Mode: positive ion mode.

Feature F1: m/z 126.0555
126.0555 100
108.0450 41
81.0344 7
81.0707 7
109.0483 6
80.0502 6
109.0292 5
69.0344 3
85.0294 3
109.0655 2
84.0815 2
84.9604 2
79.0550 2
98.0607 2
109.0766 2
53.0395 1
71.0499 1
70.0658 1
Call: Composition C6H8NO2+; not identified further. Estimated probability 1.00. RT = 93 s.
Peaks:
- 69.0344: C4H5O+ (C2H3NO lost)
- 80.0502: C5H6N+ (CH2O2 lost)
- 81.0344: C5H5O+ (CH3NO lost)
- 85.0294: C4H5O2+ (C2H3N lost)
- 108.0450: C6H6NO+ (H2O lost)
- 109.0292: C6H5O2+ (NH3 lost)
- 126.0555: C6H8NO2+ (precursor)

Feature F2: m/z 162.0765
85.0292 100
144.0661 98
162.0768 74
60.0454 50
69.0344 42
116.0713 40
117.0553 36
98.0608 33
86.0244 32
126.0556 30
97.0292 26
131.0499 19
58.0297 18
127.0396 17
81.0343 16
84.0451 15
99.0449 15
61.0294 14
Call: Composition C6H12NO4+; not identified further. Estimated probability 1.00. RT = 112 s.
Chance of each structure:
- 2-amino-3,4,5,6-tetrahydroxyhexanal, NC(C=O)C(O)C(O)C(O)CO as [M+H-H2O]+, p=0.11
- Glucosamine, NC1C(O)OC(CO)C(O)C1O as [M+H-H2O]+, p=0.05
- 3-amino-2,3-dideoxy-scyllo-inosose, NC1CC(=O)C(O)C(O)C1O as [M+H]+, p=0.03
- other, p=0.81
Peaks:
- 58.0297: C2H4NO+
- 60.0454: C2H6NO+
- 61.0294: C2H5O2+
- 69.0344: C4H5O+ (C2H7NO3 lost)
- 81.0343: C5H5O+ (CH7NO3 lost)
- 84.0451: C4H6NO+ (C2H6O3 lost)
- 85.0292: C4H5O2+ (C2H7NO2 lost)
- 86.0244: C3H4NO2+ (C3H8O2 lost)
- 97.0292: C5H5O2+ (CH7NO2 lost)
- 98.0608: C5H8NO+ (CH2O2 + H2O lost)
- 99.0449: C5H7O2+ (CH5NO2 lost)
- 116.0713: C5H10NO2+ (CH2O2 lost)
- 117.0553: C5H9O3+ (CH3NO lost)
- 126.0556: C6H8NO2+ (2 H2O lost)
- 127.0396: C6H7O3+ (H2O + NH3 lost)
- 144.0661: C6H10NO3+ (H2O lost)
- 162.0768: C6H12NO4+ (precursor)

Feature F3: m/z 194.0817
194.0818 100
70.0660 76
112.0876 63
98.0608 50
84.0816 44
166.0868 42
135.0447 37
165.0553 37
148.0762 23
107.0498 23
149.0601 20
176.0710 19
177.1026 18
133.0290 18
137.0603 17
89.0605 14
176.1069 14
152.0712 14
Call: Composition C10H12NO3+; not identified further. Estimated probability 0.93. RT = 119 s.
Peaks:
- 70.0660: C4H8N+
- 89.0605: C4H9O2+
- 98.0608: C5H8NO+ (C5H4O2 lost)
- 107.0498: C7H7O+ (C3H5NO2 lost)
- 133.0290: C8H5O2+ (C2H7NO lost)
- 135.0447: C8H7O2+ (C2H5NO lost)
- 137.0603: C8H9O2+ (C2H3NO lost)
- 148.0762: C9H10NO+ (CH2O2 lost)
- 149.0601: C9H9O2+ (CH3NO lost)
- 152.0712: C8H10NO2+ (C2H2O lost)
- 165.0553: C9H9O3+ (CH3N lost)
- 166.0868: C9H12NO2+ (CO lost)
- 176.0710: C10H10NO2+ (H2O lost)
- 194.0818: C10H12NO3+ (precursor)

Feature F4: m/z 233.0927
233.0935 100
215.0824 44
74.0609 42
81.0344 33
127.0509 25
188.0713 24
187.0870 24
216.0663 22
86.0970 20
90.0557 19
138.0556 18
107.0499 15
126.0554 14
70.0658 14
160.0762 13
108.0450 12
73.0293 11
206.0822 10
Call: Composition C12H13N2O3+; not identified further. Estimated probability 0.98. RT = 126 s.
Peaks:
- 70.0658: C4H8N+
- 73.0293: C3H5O2+
- 74.0609: C3H8NO+
- 81.0344: C5H5O+
- 90.0557: C3H8NO2+
- 107.0499: C7H7O+
- 108.0450: C6H6NO+
- 126.0554: C6H8NO2+
- 127.0509: C5H7N2O2+
- 138.0556: C7H8NO2+ (C5H5NO lost)
- 160.0762: C10H10NO+ (C2H3NO2 lost)
- 187.0870: C11H11N2O+ (CH2O2 lost)
- 188.0713: C11H10NO2+ (CH3NO lost)
- 206.0822: C11H12NO3+ (HCN lost)
- 215.0824: C12H11N2O2+ (H2O lost)
- 216.0663: C12H10NO3+ (NH3 lost)
- 233.0935: C12H13N2O3+ (precursor)

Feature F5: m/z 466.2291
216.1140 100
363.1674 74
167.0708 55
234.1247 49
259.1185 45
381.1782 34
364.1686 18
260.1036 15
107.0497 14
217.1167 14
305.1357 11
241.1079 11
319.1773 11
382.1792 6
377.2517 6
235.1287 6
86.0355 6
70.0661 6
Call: Unassigned. RT = 129 s

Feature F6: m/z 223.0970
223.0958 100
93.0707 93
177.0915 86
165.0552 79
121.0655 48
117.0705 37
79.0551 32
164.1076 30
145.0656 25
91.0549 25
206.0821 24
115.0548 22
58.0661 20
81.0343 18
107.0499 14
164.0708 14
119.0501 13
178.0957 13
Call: Not annotated. RT = 136 s

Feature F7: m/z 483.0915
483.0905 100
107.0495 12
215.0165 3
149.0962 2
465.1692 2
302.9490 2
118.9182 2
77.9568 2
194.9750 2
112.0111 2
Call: No annotation. RT = 138 s

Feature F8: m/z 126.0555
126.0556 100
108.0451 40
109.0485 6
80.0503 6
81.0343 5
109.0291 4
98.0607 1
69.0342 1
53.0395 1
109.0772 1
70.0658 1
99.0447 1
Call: Composition C6H8NO2+; not identified further. Estimated probability 1.00. RT = 139 s.
Peaks:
- 80.0503: C5H6N+ (CH2O2 lost)
- 81.0343: C5H5O+ (CH3NO lost)
- 108.0451: C6H6NO+ (H2O lost)
- 109.0291: C6H5O2+ (NH3 lost)
- 126.0556: C6H8NO2+ (precursor)

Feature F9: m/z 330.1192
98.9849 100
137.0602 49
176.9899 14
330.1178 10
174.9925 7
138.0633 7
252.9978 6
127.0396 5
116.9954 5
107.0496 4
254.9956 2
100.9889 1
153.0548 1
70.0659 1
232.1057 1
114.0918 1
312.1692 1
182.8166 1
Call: No annotation. RT = 150 s

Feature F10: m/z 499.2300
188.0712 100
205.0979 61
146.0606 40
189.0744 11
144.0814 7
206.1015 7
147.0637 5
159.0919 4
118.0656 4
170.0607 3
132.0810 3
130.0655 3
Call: Unknown. RT = 157 s

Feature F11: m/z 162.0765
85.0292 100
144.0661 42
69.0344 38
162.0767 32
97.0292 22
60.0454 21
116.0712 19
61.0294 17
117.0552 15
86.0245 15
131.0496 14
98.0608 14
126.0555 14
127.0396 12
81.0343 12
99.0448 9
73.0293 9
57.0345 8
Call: Composition C6H12NO4+; not identified further. Estimated probability 1.00. RT = 158 s.
Peaks:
- 57.0345: C3H5O+
- 60.0454: C2H6NO+
- 61.0294: C2H5O2+
- 69.0344: C4H5O+ (C2H7NO3 lost)
- 73.0293: C3H5O2+ (C3H7NO2 lost)
- 81.0343: C5H5O+ (CH7NO3 lost)
- 85.0292: C4H5O2+ (C2H7NO2 lost)
- 86.0245: C3H4NO2+ (C3H8O2 lost)
- 97.0292: C5H5O2+ (CH7NO2 lost)
- 98.0608: C5H8NO+ (CH2O2 + H2O lost)
- 99.0448: C5H7O2+ (CH5NO2 lost)
- 116.0712: C5H10NO2+ (CH2O2 lost)
- 117.0552: C5H9O3+ (CH3NO lost)
- 126.0555: C6H8NO2+ (2 H2O lost)
- 127.0396: C6H7O3+ (H2O + NH3 lost)
- 144.0661: C6H10NO3+ (H2O lost)
- 162.0767: C6H12NO4+ (precursor)

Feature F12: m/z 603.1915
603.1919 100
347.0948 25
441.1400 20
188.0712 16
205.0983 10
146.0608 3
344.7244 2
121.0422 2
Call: Not annotated. RT = 161 s

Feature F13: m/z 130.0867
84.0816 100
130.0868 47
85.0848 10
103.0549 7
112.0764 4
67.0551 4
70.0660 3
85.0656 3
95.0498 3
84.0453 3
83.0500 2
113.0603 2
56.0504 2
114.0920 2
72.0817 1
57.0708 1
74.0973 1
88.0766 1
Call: Ion C6H12NO2+, likely [M+H]+ of C6H11NO2; structure open. Estimated probability 0.91. RT = 163 s.
Peaks:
- 84.0816: C5H10N+ (CH2O2 lost)
- 112.0764: C6H10NO+ (H2O lost)
- 130.0868: C6H12NO2+ (precursor)

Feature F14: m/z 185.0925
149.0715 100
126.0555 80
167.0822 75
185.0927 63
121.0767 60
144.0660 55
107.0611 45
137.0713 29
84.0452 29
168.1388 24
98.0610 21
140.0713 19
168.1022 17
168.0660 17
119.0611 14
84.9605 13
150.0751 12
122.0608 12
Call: Composition C8H13N2O3+; not identified further. Estimated probability 0.99. RT = 169 s.
Peaks:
- 84.0452: C4H6NO+
- 98.0610: C5H8NO+ (C3H5NO2 lost)
- 107.0611: C6H7N2+ (C2H6O3 lost)
- 119.0611: C7H7N2+ (CH6O3 lost)
- 121.0767: C7H9N2+ (CH2O2 + H2O lost)
- 122.0608: C7H8NO+ (CH5NO2 lost)
- 126.0555: C6H8NO2+ (C2H5NO lost)
- 137.0713: C7H9N2O+ (CH4O2 lost)
- 140.0713: C7H10NO2+ (CH3NO lost)
- 144.0660: C6H10NO3+ (C2H3N lost)
- 149.0715: C8H9N2O+ (2 H2O lost)
- 167.0822: C8H11N2O2+ (H2O lost)
- 168.0660: C8H10NO3+ (NH3 lost)
- 185.0927: C8H13N2O3+ (precursor)

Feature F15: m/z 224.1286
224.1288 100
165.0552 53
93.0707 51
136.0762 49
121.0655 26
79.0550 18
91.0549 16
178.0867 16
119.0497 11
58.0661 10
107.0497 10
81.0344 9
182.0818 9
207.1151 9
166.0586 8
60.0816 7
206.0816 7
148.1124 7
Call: Composition C12H18NO3+; not identified further. Estimated probability 1.00. RT = 173 s.
Peaks:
- 58.0661: C3H8N+
- 60.0816: C3H10N+
- 79.0550: C6H7+
- 81.0344: C5H5O+
- 91.0549: C7H7+
- 93.0707: C7H9+
- 107.0497: C7H7O+
- 119.0497: C8H7O+
- 121.0655: C8H9O+
- 136.0762: C8H10NO+ (C4H8O2 lost)
- 148.1124: C10H14N+ (C2H4O3 lost)
- 165.0552: C9H9O3+ (C3H9N lost)
- 178.0867: C10H12NO2+ (C2H6O lost)
- 182.0818: C9H12NO3+ (C3H6 lost)
- 224.1288: C12H18NO3+ (precursor)

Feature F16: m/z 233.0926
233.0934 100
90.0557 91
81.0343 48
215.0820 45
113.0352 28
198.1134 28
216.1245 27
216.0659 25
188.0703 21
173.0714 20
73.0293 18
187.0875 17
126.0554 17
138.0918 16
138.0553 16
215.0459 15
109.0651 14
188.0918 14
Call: Composition C12H13N2O3+; not identified further. Estimated probability 0.99. RT = 183 s.
Peaks:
- 73.0293: C3H5O2+
- 81.0343: C5H5O+
- 90.0557: C3H8NO2+
- 109.0651: C7H9O+
- 113.0352: C4H5N2O2+
- 126.0554: C6H8NO2+
- 138.0553: C7H8NO2+ (C5H5NO lost)
- 173.0714: C10H9N2O+ (C2H4O2 lost)
- 187.0875: C11H11N2O+ (CH2O2 lost)
- 215.0820: C12H11N2O2+ (H2O lost)
- 216.0659: C12H10NO3+ (NH3 lost)
- 233.0934: C12H13N2O3+ (precursor)

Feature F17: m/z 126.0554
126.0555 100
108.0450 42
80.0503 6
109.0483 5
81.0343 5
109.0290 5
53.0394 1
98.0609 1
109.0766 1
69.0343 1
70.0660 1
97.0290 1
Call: Composition C6H8NO2+; not identified further. Estimated probability 1.00. RT = 184 s.
Peaks:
- 80.0503: C5H6N+ (CH2O2 lost)
- 81.0343: C5H5O+ (CH3NO lost)
- 108.0450: C6H6NO+ (H2O lost)
- 109.0290: C6H5O2+ (NH3 lost)
- 126.0555: C6H8NO2+ (precursor)

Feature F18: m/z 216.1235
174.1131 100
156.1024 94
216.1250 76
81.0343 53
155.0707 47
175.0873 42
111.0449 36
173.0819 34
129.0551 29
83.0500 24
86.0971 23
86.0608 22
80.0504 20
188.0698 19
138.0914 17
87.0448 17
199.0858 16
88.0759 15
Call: Composition C10H18NO4+; not identified further. Estimated probability 0.99. RT = 186 s.
Peaks:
- 80.0504: C5H6N+
- 81.0343: C5H5O+
- 83.0500: C5H7O+
- 86.0608: C4H8NO+
- 86.0971: C5H12N+
- 87.0448: C4H7O2+
- 88.0759: C4H10NO+
- 111.0449: C6H7O2+
- 129.0551: C6H9O3+ (C4H9NO lost)
- 138.0914: C8H12NO+ (C2H6O3 lost)
- 155.0707: C8H11O3+ (C2H7NO lost)
- 156.1024: C8H14NO2+ (C2H4O2 lost)
- 173.0819: C8H13O4+ (C2H5N lost)
- 174.1131: C8H16NO3+ (C2H2O lost)
- 216.1250: C10H18NO4+ (precursor)

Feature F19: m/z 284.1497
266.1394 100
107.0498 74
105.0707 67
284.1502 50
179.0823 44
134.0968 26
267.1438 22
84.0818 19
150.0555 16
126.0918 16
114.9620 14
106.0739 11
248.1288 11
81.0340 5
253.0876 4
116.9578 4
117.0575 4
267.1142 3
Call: Ion C14H22NO5+, likely [M+H]+ of C14H21NO5; structure open. Estimated probability 0.80. RT = 191 s.
Peaks:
- 81.0340: C5H5O+
- 84.0818: C5H10N+
- 105.0707: C8H9+
- 107.0498: C7H7O+
- 126.0918: C7H12NO+
- 134.0968: C9H12N+
- 150.0555: C8H8NO2+
- 248.1288: C14H18NO3+ (2 H2O lost)
- 266.1394: C14H20NO4+ (H2O lost)
- 284.1502: C14H22NO5+ (precursor)

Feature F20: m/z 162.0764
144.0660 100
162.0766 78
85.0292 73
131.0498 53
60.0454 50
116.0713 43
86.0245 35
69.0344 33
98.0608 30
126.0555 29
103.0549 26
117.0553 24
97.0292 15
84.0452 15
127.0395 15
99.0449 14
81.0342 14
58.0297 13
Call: Composition C6H12NO4+; not identified further. Estimated probability 1.00. RT = 204 s.
Chance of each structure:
- 2-amino-3,4,5,6-tetrahydroxyhexanal, NC(C=O)C(O)C(O)C(O)CO as [M+H-H2O]+, p=0.11
- Glucosamine, NC1C(O)OC(CO)C(O)C1O as [M+H-H2O]+, p=0.05
- 3-amino-2,3-dideoxy-scyllo-inosose, NC1CC(=O)C(O)C(O)C1O as [M+H]+, p=0.03
- other, p=0.81
Peaks:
- 58.0297: C2H4NO+
- 60.0454: C2H6NO+
- 69.0344: C4H5O+ (C2H7NO3 lost)
- 81.0342: C5H5O+ (CH7NO3 lost)
- 84.0452: C4H6NO+ (C2H6O3 lost)
- 85.0292: C4H5O2+ (C2H7NO2 lost)
- 86.0245: C3H4NO2+ (C3H8O2 lost)
- 97.0292: C5H5O2+ (CH7NO2 lost)
- 98.0608: C5H8NO+ (CH2O2 + H2O lost)
- 99.0449: C5H7O2+ (CH5NO2 lost)
- 116.0713: C5H10NO2+ (CH2O2 lost)
- 117.0553: C5H9O3+ (CH3NO lost)
- 126.0555: C6H8NO2+ (2 H2O lost)
- 127.0395: C6H7O3+ (H2O + NH3 lost)
- 144.0660: C6H10NO3+ (H2O lost)
- 162.0766: C6H12NO4+ (precursor)

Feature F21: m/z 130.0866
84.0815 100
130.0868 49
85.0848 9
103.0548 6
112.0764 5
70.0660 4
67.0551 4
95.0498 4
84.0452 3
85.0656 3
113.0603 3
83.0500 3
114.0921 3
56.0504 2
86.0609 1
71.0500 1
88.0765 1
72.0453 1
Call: Ion C6H12NO2+, likely [M+H]+ of C6H11NO2; structure open. Estimated probability 0.91. RT = 209 s.
Peaks:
- 67.0551: C5H7+ (CH5NO2 lost)
- 70.0660: C4H8N+ (C2H4O2 lost)
- 84.0815: C5H10N+ (CH2O2 lost)
- 112.0764: C6H10NO+ (H2O lost)
- 130.0868: C6H12NO2+ (precursor)

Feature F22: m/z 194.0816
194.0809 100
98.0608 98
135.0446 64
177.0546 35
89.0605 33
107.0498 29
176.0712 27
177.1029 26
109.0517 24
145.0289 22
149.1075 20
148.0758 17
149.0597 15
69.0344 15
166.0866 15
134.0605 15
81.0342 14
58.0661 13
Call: Composition C10H12NO3+; not identified further. Estimated probability 0.99. RT = 210 s.
Peaks:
- 58.0661: C3H8N+
- 69.0344: C4H5O+
- 81.0342: C5H5O+
- 89.0605: C4H9O2+
- 98.0608: C5H8NO+ (C5H4O2 lost)
- 107.0498: C7H7O+ (C3H5NO2 lost)
- 134.0605: C8H8NO+ (C2H4O2 lost)
- 135.0446: C8H7O2+ (C2H5NO lost)
- 145.0289: C9H5O2+ (CH7NO lost)
- 148.0758: C9H10NO+ (CH2O2 lost)
- 149.0597: C9H9O2+ (CH3NO lost)
- 166.0866: C9H12NO2+ (CO lost)
- 176.0712: C10H10NO2+ (H2O lost)
- 177.0546: C10H9O3+ (NH3 lost)
- 194.0809: C10H12NO3+ (precursor)

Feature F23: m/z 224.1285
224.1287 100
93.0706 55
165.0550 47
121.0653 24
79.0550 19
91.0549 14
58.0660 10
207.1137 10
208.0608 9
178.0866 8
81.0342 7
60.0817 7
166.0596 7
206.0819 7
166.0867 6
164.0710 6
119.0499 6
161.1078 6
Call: Composition C12H18NO3+; not identified further. Estimated probability 1.00. RT = 219 s.
Chance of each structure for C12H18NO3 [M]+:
- tyrosine betaine, C[N+](C)(C)C(Cc1ccc(O)cc1)C(=O)O, p=0.10
- C[N+](C)(C)CC(OC(=O)O)c1ccccc1 (in silico), p=0.05
- other, p=0.85
Peaks:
- 58.0660: C3H8N+
- 60.0817: C3H10N+
- 79.0550: C6H7+
- 81.0342: C5H5O+
- 91.0549: C7H7+
- 93.0706: C7H9+
- 119.0499: C8H7O+
- 121.0653: C8H9O+
- 164.0710: C9H10NO2+ (C3H8O lost)
- 165.0550: C9H9O3+ (C3H9N lost)
- 166.0867: C9H12NO2+ (C3H6O lost)
- 178.0866: C10H12NO2+ (C2H6O lost)
- 224.1287: C12H18NO3+ (precursor)

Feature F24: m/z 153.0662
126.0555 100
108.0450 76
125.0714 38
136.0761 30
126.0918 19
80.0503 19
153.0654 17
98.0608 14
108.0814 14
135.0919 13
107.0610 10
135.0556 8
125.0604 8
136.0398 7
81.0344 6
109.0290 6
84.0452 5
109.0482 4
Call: Composition C7H9N2O2+; not identified further. Estimated probability 0.99. RT = 221 s.
Peaks:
- 80.0503: C5H6N+ (C2H3NO2 lost)
- 81.0344: C5H5O+ (C2H4N2O lost)
- 84.0452: C4H6NO+ (C3H3NO lost)
- 98.0608: C5H8NO+ (C2HNO lost)
- 107.0610: C6H7N2+ (CH2O2 lost)
- 108.0450: C6H6NO+ (CH3NO lost)
- 109.0290: C6H5O2+ (CH4N2 lost)
- 125.0714: C6H9N2O+ (CO lost)
- 126.0555: C6H8NO2+ (HCN lost)
- 135.0556: C7H7N2O+ (H2O lost)
- 136.0398: C7H6NO2+ (NH3 lost)
- 153.0654: C7H9N2O2+ (precursor)

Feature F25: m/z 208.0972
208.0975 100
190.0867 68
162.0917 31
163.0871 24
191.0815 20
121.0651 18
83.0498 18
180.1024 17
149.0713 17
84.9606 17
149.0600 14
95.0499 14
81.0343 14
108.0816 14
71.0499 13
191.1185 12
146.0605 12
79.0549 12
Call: Composition C11H14NO3+; not identified further. Estimated probability 0.97. RT = 225 s.
Peaks:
- 71.0499: C4H7O+
- 79.0549: C6H7+
- 81.0343: C5H5O+
- 83.0498: C5H7O+
- 95.0499: C6H7O+
- 108.0816: C7H10N+
- 121.0651: C8H9O+ (C3H5NO2 lost)
- 146.0605: C9H8NO+ (C2H6O2 lost)
- 149.0600: C9H9O2+ (C2H5NO lost)
- 162.0917: C10H12NO+ (CH2O2 lost)
- 180.1024: C10H14NO2+ (CO lost)
- 190.0867: C11H12NO2+ (H2O lost)
- 208.0975: C11H14NO3+ (precursor)

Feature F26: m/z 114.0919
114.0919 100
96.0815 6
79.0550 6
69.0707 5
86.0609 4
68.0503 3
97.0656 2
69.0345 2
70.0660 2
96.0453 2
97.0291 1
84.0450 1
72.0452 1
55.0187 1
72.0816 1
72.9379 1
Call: Composition C6H12NO+; not identified further. Estimated probability 1.00. RT = 227 s.
Peaks:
- 55.0187: C3H3O+ (C3H9N lost)
- 68.0503: C4H6N+ (C2H6O lost)
- 69.0345: C4H5O+ (C2H7N lost)
- 69.0707: C5H9+ (CH3NO lost)
- 70.0660: C4H8N+ (C2H4O lost)
- 72.0452: C3H6NO+ (C3H6 lost)
- 72.0816: C4H10N+ (C2H2O lost)
- 79.0550: C6H7+ (H2O + NH3 lost)
- 84.0450: C4H6NO+ (C2H6 lost)
- 86.0609: C4H8NO+ (C2H4 lost)
- 96.0815: C6H10N+ (H2O lost)
- 97.0656: C6H9O+ (NH3 lost)
- 114.0919: C6H12NO+ (precursor)

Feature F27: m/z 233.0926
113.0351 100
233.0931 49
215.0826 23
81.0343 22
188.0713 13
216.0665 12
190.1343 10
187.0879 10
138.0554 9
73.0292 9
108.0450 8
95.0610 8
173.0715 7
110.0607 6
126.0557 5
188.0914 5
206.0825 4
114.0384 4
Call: Ion C12H13N2O3+, likely [M+H]+ of C12H12N2O3; structure open. Estimated probability 0.82. RT = 229 s.
Peaks:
- 73.0292: C3H5O2+
- 81.0343: C5H5O+
- 95.0610: C5H7N2+
- 108.0450: C6H6NO+
- 110.0607: C6H8NO+
- 113.0351: C4H5N2O2+
- 126.0557: C6H8NO2+
- 138.0554: C7H8NO2+ (C5H5NO lost)
- 173.0715: C10H9N2O+ (C2H4O2 lost)
- 187.0879: C11H11N2O+ (CH2O2 lost)
- 188.0713: C11H10NO2+ (CH3NO lost)
- 206.0825: C11H12NO3+ (HCN lost)
- 215.0826: C12H11N2O2+ (H2O lost)
- 216.0665: C12H10NO3+ (NH3 lost)
- 233.0931: C12H13N2O3+ (precursor)

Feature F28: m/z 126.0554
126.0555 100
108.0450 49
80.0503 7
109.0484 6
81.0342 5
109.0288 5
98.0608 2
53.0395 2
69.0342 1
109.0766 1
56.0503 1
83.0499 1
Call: Composition C6H8NO2+; not identified further. Estimated probability 1.00. RT = 229 s.
Peaks:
- 80.0503: C5H6N+ (CH2O2 lost)
- 81.0342: C5H5O+ (CH3NO lost)
- 108.0450: C6H6NO+ (H2O lost)
- 109.0288: C6H5O2+ (NH3 lost)
- 126.0555: C6H8NO2+ (precursor)

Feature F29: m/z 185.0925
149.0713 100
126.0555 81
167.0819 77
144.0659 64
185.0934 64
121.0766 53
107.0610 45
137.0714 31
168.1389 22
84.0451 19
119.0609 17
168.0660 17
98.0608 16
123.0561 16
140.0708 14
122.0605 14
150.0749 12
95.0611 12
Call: Composition C8H13N2O3+; not identified further. Estimated probability 0.99. RT = 229 s.
Peaks:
- 84.0451: C4H6NO+
- 95.0611: C5H7N2+ (C3H6O3 lost)
- 98.0608: C5H8NO+ (C3H5NO2 lost)
- 107.0610: C6H7N2+ (C2H6O3 lost)
- 119.0609: C7H7N2+ (CH6O3 lost)
- 121.0766: C7H9N2+ (CH2O2 + H2O lost)
- 122.0605: C7H8NO+ (CH5NO2 lost)
- 123.0561: C6H7N2O+ (C2H6O2 lost)
- 126.0555: C6H8NO2+ (C2H5NO lost)
- 137.0714: C7H9N2O+ (CH4O2 lost)
- 140.0708: C7H10NO2+ (CH3NO lost)
- 144.0659: C6H10NO3+ (C2H3N lost)
- 149.0713: C8H9N2O+ (2 H2O lost)
- 167.0819: C8H11N2O2+ (H2O lost)
- 168.0660: C8H10NO3+ (NH3 lost)
- 185.0934: C8H13N2O3+ (precursor)

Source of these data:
Source: Cyrtopodium glutiniferum
Acquired on: Q Exactive Plus
Preparation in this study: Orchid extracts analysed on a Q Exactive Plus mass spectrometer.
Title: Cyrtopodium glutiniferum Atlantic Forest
